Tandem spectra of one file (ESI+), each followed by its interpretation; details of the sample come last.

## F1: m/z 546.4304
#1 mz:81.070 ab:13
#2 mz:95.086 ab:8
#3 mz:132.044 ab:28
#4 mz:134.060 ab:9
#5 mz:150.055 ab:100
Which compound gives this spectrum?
Best ion formula, uncertain: C37H56NO2+. Confidence 0.83.
Fragment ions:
  150.055 = C8H8NO2+
  134.060 = C8H8NO+
  132.044 = C8H6NO+
  95.086 = C7H11+
  81.070 = C6H9+

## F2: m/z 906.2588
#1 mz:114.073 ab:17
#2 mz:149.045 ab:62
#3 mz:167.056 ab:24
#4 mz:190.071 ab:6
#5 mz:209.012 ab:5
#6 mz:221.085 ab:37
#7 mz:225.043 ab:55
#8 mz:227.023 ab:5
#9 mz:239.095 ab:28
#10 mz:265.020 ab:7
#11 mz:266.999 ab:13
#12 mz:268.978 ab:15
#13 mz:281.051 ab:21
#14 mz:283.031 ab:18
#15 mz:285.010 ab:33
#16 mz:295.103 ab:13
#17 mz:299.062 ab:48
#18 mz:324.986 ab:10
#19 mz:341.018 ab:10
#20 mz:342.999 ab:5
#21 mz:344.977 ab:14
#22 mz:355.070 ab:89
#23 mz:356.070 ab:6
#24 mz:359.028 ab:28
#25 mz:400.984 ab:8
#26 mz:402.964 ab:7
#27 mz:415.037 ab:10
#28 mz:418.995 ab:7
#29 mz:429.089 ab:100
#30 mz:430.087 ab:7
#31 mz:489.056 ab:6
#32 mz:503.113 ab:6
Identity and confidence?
No annotation.

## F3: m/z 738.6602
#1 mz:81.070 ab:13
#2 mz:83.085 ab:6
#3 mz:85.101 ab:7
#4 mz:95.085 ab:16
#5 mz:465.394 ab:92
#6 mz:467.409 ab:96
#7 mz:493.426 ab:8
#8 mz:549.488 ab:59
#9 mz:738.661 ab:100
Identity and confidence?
[M+NH4]+ of TG 42:1, C45H84O6 (rule-based lipid annotation). Sum composition; the individual chains are not resolved.
Fragment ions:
  738.661 = precursor
  549.488 = C35H65O4+
  493.426 = C31H57O4+
  467.409 = C29H55O4+
  465.394 = C29H53O4+
  95.085 = C7H11+
  85.101 = C6H13+
  83.085 = C6H11+
  81.070 = C6H9+

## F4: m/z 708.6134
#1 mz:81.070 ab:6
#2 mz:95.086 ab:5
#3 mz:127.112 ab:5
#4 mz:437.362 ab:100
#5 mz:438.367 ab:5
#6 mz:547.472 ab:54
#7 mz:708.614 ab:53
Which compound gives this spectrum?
Level 3: TG 40:2 | C43H78O6 | [M+NH4]+.
Fragment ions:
  708.614 = precursor
  547.472 = C35H63O4+
  437.362 = C27H49O4+
  127.112 = C8H15O+
  95.086 = C7H11+
  81.070 = C6H9+

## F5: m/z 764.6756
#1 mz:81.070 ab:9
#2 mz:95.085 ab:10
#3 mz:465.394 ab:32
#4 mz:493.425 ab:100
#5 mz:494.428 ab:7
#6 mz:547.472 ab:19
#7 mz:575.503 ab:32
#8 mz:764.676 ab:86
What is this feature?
Level 3: TG 44:2 | C47H86O6 | [M+NH4]+.
Fragment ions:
  764.676 = precursor
  575.503 = C37H67O4+
  547.472 = C35H63O4+
  493.425 = C31H57O4+
  465.394 = C29H53O4+
  95.085 = C7H11+
  81.070 = C6H9+

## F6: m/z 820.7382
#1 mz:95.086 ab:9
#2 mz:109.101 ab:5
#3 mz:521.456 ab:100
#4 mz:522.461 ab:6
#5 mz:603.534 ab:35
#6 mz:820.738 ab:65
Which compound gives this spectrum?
Lipid: TG 48:2 (C51H94O6, [M+NH4]+). Only the total of carbons and double bonds is known.
Fragment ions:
  820.738 = precursor
  603.534 = C39H71O4+
  521.456 = C33H61O4+
  109.101 = C8H13+
  95.086 = C7H11+

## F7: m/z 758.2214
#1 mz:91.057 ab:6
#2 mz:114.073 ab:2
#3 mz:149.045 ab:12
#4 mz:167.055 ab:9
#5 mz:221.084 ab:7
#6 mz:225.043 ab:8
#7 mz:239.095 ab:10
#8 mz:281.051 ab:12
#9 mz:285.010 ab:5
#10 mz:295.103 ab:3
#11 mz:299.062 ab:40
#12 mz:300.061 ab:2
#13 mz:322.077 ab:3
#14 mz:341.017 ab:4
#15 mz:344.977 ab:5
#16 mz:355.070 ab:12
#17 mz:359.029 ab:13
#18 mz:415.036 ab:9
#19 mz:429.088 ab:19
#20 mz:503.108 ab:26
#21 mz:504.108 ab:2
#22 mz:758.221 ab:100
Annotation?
No confident match or formula.

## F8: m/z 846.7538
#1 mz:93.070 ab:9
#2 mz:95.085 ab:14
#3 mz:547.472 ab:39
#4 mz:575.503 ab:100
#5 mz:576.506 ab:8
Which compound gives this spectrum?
Level 3: TG 50:3 | C53H96O6 | [M+NH4]+.
Fragment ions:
  575.503 = C37H67O4+
  547.472 = C35H63O4+
  95.085 = C7H11+
  93.070 = C7H9+

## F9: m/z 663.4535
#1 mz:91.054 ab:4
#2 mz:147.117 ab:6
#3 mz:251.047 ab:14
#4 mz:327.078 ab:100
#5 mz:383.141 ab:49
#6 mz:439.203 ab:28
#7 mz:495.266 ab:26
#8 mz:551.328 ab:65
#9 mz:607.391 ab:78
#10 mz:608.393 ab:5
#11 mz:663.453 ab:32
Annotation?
Tentative: Tris(2,4-di-tert-butylphenyl)phosphate (C42H63O4P, [M+H]+), C(C)(C)(C)c1ccc(OP(=O)(Oc2ccc(C(C)(C)C)cc2C(C)(C)C)Oc2ccc(C(C)(C)C)cc2C(C)(C)C)c(C(C)(C)C)c1, or a close isomer.
Fragment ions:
  663.453 = precursor
  607.391 = C38H56O4P+ (C4H8 lost)
  551.328 = C34H48O4P+
  495.266 = C30H40O4P+
  439.203 = C26H32O4P+
  383.141 = C22H24O4P+
  327.078 = C18H16O4P+

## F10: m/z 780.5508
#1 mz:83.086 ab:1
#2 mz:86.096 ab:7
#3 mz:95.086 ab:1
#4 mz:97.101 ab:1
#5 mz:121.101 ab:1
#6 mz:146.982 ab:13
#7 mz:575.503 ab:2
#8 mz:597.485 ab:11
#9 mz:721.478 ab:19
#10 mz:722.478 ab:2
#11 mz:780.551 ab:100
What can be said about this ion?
C42H80NNaO8P+; most likely C42H80NO8P as [M+Na]+. No structure assigned. Likely class: Glycerophospholipids. Confidence 0.97.
Fragment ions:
  780.551 = precursor
  721.478 = C39H71NaO8P+ (C3H9N lost)
  146.982 = C2H5NaO4P+
  121.101 = C9H13+
  97.101 = C7H13+
  95.086 = C7H11+
  86.096 = C5H12N+
  83.086 = C6H11+

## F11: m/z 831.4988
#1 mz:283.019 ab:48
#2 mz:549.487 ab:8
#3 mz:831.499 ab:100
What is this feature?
C41H77NaO13P+; most likely C41H77O13P as [M+Na]+. No structure assigned. Likely class: Glycerophospholipids. Confidence 0.99.
Fragment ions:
  831.499 = precursor
  549.487 = C35H65O4+
  283.019 = C6H13NaO9P+

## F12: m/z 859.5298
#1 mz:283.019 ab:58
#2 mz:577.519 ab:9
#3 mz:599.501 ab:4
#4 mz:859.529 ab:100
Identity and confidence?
C43H81NaO13P+; most likely C43H81O13P as [M+Na]+. No structure assigned. Likely class: Glycerophospholipids. Confidence 0.91.
Fragment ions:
  859.529 = precursor
  599.501 = C37H68NaO4+
  577.519 = C37H69O4+
  283.019 = C6H13NaO9P+

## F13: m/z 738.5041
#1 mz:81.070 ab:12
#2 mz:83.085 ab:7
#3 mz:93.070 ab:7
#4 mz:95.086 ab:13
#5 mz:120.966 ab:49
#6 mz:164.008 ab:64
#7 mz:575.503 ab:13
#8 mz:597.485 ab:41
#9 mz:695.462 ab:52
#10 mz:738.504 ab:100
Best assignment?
C39H74NNaO8P+; most likely C39H74NO8P as [M+Na]+. No structure assigned. Likely class: Glycerophospholipids. Confidence 0.97.
Fragment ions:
  738.504 = precursor
  695.462 = C37H69NaO8P+ (C2H5N lost)
  597.485 = C37H66NaO4+
  164.008 = C2H8NNaO4P+
  95.086 = C7H11+
  93.070 = C7H9+
  83.085 = C6H11+
  81.070 = C6H9+

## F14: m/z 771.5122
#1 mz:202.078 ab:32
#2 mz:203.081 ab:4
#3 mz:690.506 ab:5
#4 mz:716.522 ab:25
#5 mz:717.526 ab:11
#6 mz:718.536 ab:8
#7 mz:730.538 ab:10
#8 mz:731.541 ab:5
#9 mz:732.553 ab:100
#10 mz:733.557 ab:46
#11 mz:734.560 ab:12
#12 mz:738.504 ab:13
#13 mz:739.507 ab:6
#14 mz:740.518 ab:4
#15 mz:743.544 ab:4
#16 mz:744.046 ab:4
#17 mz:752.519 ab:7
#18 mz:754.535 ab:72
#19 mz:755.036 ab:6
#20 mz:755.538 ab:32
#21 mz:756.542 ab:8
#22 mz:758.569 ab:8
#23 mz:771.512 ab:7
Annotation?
Not annotated.

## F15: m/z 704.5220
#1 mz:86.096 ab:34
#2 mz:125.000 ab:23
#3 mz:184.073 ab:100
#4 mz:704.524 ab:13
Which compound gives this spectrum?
C38H75NO8P+; most likely C38H74NO8P as [M+H]+. No structure assigned. Confidence 0.98.
Fragment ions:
  704.524 = precursor
  184.073 = C5H15NO4P+
  125.000 = C2H6O4P+
  86.096 = C5H12N+

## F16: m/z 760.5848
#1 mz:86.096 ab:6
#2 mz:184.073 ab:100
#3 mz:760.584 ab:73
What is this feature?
C42H83NO8P+; most likely C42H82NO8P as [M+H]+. No structure assigned. Likely class: Glycerophospholipids. Confidence 0.94.
Fragment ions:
  760.584 = precursor
  184.073 = C5H15NO4P+
  86.096 = C5H12N+

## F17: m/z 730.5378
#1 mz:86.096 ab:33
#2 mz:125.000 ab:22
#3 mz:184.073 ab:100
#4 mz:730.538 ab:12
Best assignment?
[M+H]+ of PC 32:2, C40H76NO8P (rule-based lipid annotation).
Fragment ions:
  730.538 = precursor
  184.073 = C5H15NO4P+
  125.000 = C2H6O4P+
  86.096 = C5H12N+

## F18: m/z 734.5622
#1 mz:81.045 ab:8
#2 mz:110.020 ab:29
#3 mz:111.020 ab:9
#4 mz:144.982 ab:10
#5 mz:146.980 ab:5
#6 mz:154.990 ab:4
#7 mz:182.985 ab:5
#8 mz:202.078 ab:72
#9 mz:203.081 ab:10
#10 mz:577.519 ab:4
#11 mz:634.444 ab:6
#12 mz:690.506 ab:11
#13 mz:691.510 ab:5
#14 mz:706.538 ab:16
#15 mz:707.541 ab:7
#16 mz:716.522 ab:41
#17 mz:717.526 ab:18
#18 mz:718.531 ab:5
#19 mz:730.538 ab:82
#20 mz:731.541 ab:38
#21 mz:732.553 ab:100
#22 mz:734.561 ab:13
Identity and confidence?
No confident match or formula.
